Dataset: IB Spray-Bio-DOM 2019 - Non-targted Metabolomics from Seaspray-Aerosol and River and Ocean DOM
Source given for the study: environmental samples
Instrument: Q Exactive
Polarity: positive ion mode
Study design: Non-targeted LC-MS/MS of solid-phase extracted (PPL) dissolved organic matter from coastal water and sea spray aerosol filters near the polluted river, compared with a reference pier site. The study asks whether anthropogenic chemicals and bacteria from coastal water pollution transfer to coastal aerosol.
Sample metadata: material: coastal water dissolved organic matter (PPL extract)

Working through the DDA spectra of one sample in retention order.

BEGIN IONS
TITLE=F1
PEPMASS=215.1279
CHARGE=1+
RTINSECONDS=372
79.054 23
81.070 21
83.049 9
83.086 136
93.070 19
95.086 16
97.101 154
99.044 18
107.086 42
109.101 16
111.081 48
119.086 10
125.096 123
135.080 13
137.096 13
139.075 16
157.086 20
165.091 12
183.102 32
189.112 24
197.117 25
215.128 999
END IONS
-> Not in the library, but it fragments like Azelaic acid (O=C(O)CCCCCCCC(=O)O) offset by +26.0157 = +C2H2. Formula C11H18O4, [M+H]+. The formula is firmer than the structure.
Peak assignments: m/z 79.054 C6H7+; m/z 81.070 C6H9+; m/z 83.049 C5H7O+; m/z 83.086 C6H11+; m/z 93.070 C7H9+; m/z 95.086 C7H11+; m/z 97.101 C7H13+; m/z 99.044 C5H7O2+; m/z 107.086 C8H11+; m/z 109.101 C8H13+; m/z 111.081 C7H11O+; m/z 119.086 C9H11+ (loss of C2H8O4); m/z 125.096 C8H13O+ (loss of C3H6O3); m/z 135.080 C9H11O+ (loss of C2H8O3); m/z 137.096 C9H13O+ (loss of C2H6O3); m/z 189.112 C9H17O4+ (loss of C2H2); m/z 197.117 C11H17O3+ (loss of H2O); m/z 215.128 C11H19O4+ (precursor)

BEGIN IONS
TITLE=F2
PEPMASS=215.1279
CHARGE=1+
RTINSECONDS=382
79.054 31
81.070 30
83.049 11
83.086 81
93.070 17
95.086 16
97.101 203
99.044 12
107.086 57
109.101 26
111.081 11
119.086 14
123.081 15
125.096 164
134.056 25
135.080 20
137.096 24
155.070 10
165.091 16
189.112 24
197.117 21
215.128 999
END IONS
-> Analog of Azelaic acid (O=C(O)CCCCCCCC(=O)O); mass difference +26.0157, +C2H2. So [M+H]+ of C11H18O4. The formula is firmer than the structure.
Peak assignments: m/z 79.054 C6H7+; m/z 81.070 C6H9+; m/z 83.049 C5H7O+; m/z 83.086 C6H11+; m/z 93.070 C7H9+; m/z 95.086 C7H11+; m/z 97.101 C7H13+; m/z 99.044 C5H7O2+; m/z 107.086 C8H11+; m/z 109.101 C8H13+; m/z 111.081 C7H11O+; m/z 119.086 C9H11+ (loss of C2H8O4); m/z 125.096 C8H13O+ (loss of C3H6O3); m/z 135.080 C9H11O+ (loss of C2H8O3); m/z 137.096 C9H13O+ (loss of C2H6O3); m/z 189.112 C9H17O4+ (loss of C2H2); m/z 197.117 C11H17O3+ (loss of H2O); m/z 215.128 C11H19O4+ (precursor)

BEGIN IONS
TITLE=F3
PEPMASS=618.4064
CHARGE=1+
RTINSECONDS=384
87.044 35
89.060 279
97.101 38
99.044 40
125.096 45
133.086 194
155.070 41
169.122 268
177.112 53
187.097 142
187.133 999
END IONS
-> Ion C28H60NO13+, likely [M+NH4]+ of C28H56O13; structure open. Class: Fatty Acyls. Confidence 0.98.
Structure candidates for C28H56O13 [M+NH4]+, most likely first: O=C(CCCCCCCO)OCCOCCOCCOCCOCCOCCOCCOCCOCCOCCO (in silico), p=0.16; CCCCCC(O)CC(=O)OCCOCCOCCOCCOCCOCCOCCOCCOCCOCCO (in silico), p=0.04; other, p=0.80
Peak assignments: m/z 89.060 C4H9O2+; m/z 125.096 C8H13O+; m/z 155.070 C8H11O3+; m/z 169.122 C10H17O2+; m/z 177.112 C8H17O4+; m/z 187.097 C9H15O4+; m/z 187.133 C10H19O3+

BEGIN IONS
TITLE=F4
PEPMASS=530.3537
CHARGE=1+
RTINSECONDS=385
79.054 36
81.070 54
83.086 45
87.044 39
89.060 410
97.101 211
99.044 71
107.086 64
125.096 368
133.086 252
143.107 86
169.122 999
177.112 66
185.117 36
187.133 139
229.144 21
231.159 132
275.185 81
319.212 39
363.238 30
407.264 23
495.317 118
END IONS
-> Ion C24H52NO11+, likely [M+NH4]+ of C24H48O11; structure open. Confidence 0.99.
Peak assignments: m/z 81.070 C6H9+; m/z 83.086 C6H11+; m/z 89.060 C4H9O2+; m/z 97.101 C7H13+; m/z 99.044 C5H7O2+; m/z 107.086 C8H11+; m/z 125.096 C8H13O+; m/z 143.107 C8H15O2+; m/z 169.122 C10H17O2+; m/z 177.112 C8H17O4+; m/z 187.133 C10H19O3+; m/z 231.159 C12H23O4+; m/z 275.185 C14H27O5+; m/z 495.317 C24H47O10+ (loss of H2O + NH3)

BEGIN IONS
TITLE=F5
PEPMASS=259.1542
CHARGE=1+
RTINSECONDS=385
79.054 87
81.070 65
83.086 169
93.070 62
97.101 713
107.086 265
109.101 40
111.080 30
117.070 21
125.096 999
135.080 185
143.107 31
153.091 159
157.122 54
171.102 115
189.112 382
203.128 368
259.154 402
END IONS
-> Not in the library, but it fragments like Diethyl 2-methyl-3-oxosuccinate (CCOC(=O)C(=O)C(C)C(=O)OCC) offset by +56.0626 = +C4H8. Likely C13H22O5, observed as [M+H]+. The scaffold is a hypothesis.
Peak assignments: m/z 79.054 C6H7+; m/z 81.070 C6H9+; m/z 83.086 C6H11+; m/z 93.070 C7H9+; m/z 97.101 C7H13+; m/z 107.086 C8H11+; m/z 125.096 C8H13O+; m/z 135.080 C9H11O+; m/z 153.091 C9H13O2+; m/z 157.122 C9H17O2+; m/z 203.128 C10H19O4+ (loss of C3H4O); m/z 259.154 C13H23O5+ (precursor)

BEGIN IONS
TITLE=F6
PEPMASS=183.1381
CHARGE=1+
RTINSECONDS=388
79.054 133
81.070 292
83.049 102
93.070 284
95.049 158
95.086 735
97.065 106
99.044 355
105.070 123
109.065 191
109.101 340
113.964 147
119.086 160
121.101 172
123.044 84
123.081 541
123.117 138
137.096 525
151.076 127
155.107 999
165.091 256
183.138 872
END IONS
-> Composition C11H19O2+; not identified further. Confidence 1.00.
Peak assignments: m/z 79.054 C6H7+; m/z 81.070 C6H9+; m/z 83.049 C5H7O+; m/z 93.070 C7H9+ (loss of C4H10O2); m/z 95.049 C6H7O+ (loss of C5H12O); m/z 95.086 C7H11+ (loss of C4H8O2); m/z 97.065 C6H9O+ (loss of C5H10O); m/z 99.044 C5H7O2+ (loss of C6H12); m/z 105.070 C8H9+ (loss of C3H10O2); m/z 109.065 C7H9O+ (loss of C4H10O); m/z 109.101 C8H13+ (loss of C3H6O2); m/z 119.086 C9H11+ (loss of C2H8O2); m/z 121.101 C9H13+ (loss of C2H6O2); m/z 123.081 C8H11O+ (loss of C3H8O); m/z 123.117 C9H15+ (loss of C2H4O2); m/z 137.096 C9H13O+ (loss of C2H6O); m/z 155.107 C9H15O2+ (loss of C2H4); m/z 183.138 C11H19O2+ (precursor)

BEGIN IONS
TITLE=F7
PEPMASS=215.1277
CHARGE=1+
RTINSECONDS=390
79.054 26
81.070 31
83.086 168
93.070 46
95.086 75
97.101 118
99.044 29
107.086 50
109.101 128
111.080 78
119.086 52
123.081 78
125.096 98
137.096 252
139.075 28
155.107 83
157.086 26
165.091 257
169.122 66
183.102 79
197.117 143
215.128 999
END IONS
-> Composition C11H19O4+; not identified further. Confidence 1.00.
Peak assignments: m/z 79.054 C6H7+; m/z 81.070 C6H9+; m/z 83.086 C6H11+; m/z 93.070 C7H9+; m/z 95.086 C7H11+; m/z 97.101 C7H13+; m/z 99.044 C5H7O2+; m/z 107.086 C8H11+; m/z 109.101 C8H13+; m/z 111.080 C7H11O+; m/z 119.086 C9H11+ (loss of C2H8O4); m/z 123.081 C8H11O+ (loss of C3H8O3); m/z 125.096 C8H13O+ (loss of C3H6O3); m/z 137.096 C9H13O+ (loss of C2H6O3); m/z 139.075 C8H11O2+ (loss of C3H8O2); m/z 155.107 C9H15O2+ (loss of C2H4O2); m/z 157.086 C8H13O3+ (loss of C3H6O); m/z 165.091 C10H13O2+ (loss of CH6O2); m/z 169.122 C10H17O2+ (loss of CH2O2); m/z 183.102 C10H15O3+ (loss of CH4O); m/z 197.117 C11H17O3+ (loss of H2O); m/z 215.128 C11H19O4+ (precursor)

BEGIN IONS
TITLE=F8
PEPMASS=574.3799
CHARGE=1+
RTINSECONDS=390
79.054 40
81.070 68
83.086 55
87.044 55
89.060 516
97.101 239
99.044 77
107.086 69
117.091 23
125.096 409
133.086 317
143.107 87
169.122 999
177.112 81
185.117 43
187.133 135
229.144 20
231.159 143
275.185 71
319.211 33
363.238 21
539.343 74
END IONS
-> Ion C26H56NO12+, likely [M+NH4]+ of C26H52O12; structure open. Confidence 0.99.
Peak assignments: m/z 79.054 C6H7+; m/z 81.070 C6H9+; m/z 83.086 C6H11+; m/z 87.044 C4H7O2+; m/z 89.060 C4H9O2+; m/z 97.101 C7H13+; m/z 99.044 C5H7O2+; m/z 107.086 C8H11+; m/z 125.096 C8H13O+; m/z 143.107 C8H15O2+; m/z 169.122 C10H17O2+; m/z 177.112 C8H17O4+; m/z 185.117 C10H17O3+; m/z 187.133 C10H19O3+; m/z 231.159 C12H23O4+; m/z 275.185 C14H27O5+; m/z 539.343 C26H51O11+ (loss of H2O + NH3)

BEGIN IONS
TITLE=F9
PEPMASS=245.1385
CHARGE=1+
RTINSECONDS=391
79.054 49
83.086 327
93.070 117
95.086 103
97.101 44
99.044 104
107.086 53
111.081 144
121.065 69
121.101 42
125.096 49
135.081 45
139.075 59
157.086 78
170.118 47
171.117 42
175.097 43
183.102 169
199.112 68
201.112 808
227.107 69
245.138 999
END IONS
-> Composition C12H21O5+; not identified further. Possibly formed in the source. Confidence 0.97.
Peak assignments: m/z 79.054 C6H7+; m/z 83.086 C6H11+; m/z 93.070 C7H9+; m/z 95.086 C7H11+; m/z 97.101 C7H13+; m/z 99.044 C5H7O2+; m/z 107.086 C8H11+; m/z 111.081 C7H11O+; m/z 121.065 C8H9O+; m/z 121.101 C9H13+; m/z 125.096 C8H13O+; m/z 135.081 C9H11O+; m/z 139.075 C8H11O2+; m/z 157.086 C8H13O3+ (loss of C4H8O2); m/z 175.097 C8H15O4+ (loss of C4H6O); m/z 183.102 C10H15O3+ (loss of C2H6O2); m/z 201.112 C10H17O4+ (loss of C2H4O); m/z 245.138 C12H21O5+ (precursor)

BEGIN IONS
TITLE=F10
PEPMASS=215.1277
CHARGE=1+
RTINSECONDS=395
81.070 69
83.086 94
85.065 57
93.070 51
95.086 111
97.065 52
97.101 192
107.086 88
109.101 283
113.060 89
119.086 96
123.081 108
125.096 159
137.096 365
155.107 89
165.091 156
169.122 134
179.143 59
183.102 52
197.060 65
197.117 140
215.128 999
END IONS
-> Composition C11H19O4+; not identified further. Confidence 1.00.
Peak assignments: m/z 81.070 C6H9+; m/z 83.086 C6H11+; m/z 85.065 C5H9O+; m/z 93.070 C7H9+; m/z 95.086 C7H11+; m/z 97.065 C6H9O+; m/z 97.101 C7H13+; m/z 107.086 C8H11+; m/z 109.101 C8H13+; m/z 113.060 C6H9O2+; m/z 119.086 C9H11+ (loss of C2H8O4); m/z 123.081 C8H11O+ (loss of C3H8O3); m/z 125.096 C8H13O+ (loss of C3H6O3); m/z 137.096 C9H13O+ (loss of C2H6O3); m/z 155.107 C9H15O2+ (loss of C2H4O2); m/z 165.091 C10H13O2+ (loss of CH6O2); m/z 169.122 C10H17O2+ (loss of CH2O2); m/z 183.102 C10H15O3+ (loss of CH4O); m/z 197.117 C11H17O3+ (loss of H2O); m/z 215.128 C11H19O4+ (precursor)

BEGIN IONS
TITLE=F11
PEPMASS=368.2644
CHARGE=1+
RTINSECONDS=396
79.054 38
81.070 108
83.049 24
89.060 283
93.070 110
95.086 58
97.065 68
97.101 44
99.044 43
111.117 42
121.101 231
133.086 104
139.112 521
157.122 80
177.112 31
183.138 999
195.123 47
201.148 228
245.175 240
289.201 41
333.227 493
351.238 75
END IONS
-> Ion C17H38NO7+, likely [M+NH4]+ of C17H34O7; structure open. Confidence 1.00.
Peak assignments: m/z 81.070 C6H9+; m/z 89.060 C4H9O2+; m/z 93.070 C7H9+; m/z 95.086 C7H11+; m/z 97.065 C6H9O+; m/z 97.101 C7H13+; m/z 99.044 C5H7O2+; m/z 111.117 C8H15+; m/z 121.101 C9H13+; m/z 139.112 C9H15O+; m/z 157.122 C9H17O2+; m/z 183.138 C11H19O2+; m/z 195.123 C8H19O5+; m/z 201.148 C11H21O3+; m/z 289.201 C15H29O5+ (loss of C2H9NO2); m/z 333.227 C17H33O6+ (loss of H2O + NH3); m/z 351.238 C17H35O7+ (loss of NH3)

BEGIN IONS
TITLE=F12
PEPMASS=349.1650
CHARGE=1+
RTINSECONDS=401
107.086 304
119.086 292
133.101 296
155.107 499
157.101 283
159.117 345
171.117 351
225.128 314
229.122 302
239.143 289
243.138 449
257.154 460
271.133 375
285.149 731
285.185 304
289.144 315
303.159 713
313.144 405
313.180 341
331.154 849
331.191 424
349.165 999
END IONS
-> Ion C19H25O6+, likely [M+H]+ of C19H24O6; structure open. Confidence 0.86.
Peak assignments: m/z 107.086 C8H11+; m/z 119.086 C9H11+; m/z 155.107 C9H15O2+; m/z 157.101 C12H13+; m/z 159.117 C12H15+; m/z 171.117 C13H15+; m/z 225.128 C16H17O+; m/z 229.122 C15H17O2+; m/z 239.143 C17H19O+; m/z 243.138 C16H19O2+; m/z 257.154 C17H21O2+ (loss of C2H4O4); m/z 271.133 C17H19O3+ (loss of C2H6O3); m/z 285.149 C18H21O3+ (loss of CH2O2 + H2O); m/z 289.144 C17H21O4+ (loss of C2H4O2); m/z 303.159 C18H23O4+ (loss of CH2O2); m/z 313.144 C19H21O4+ (loss of 2 H2O); m/z 331.154 C19H23O5+ (loss of H2O); m/z 349.165 C19H25O6+ (precursor)
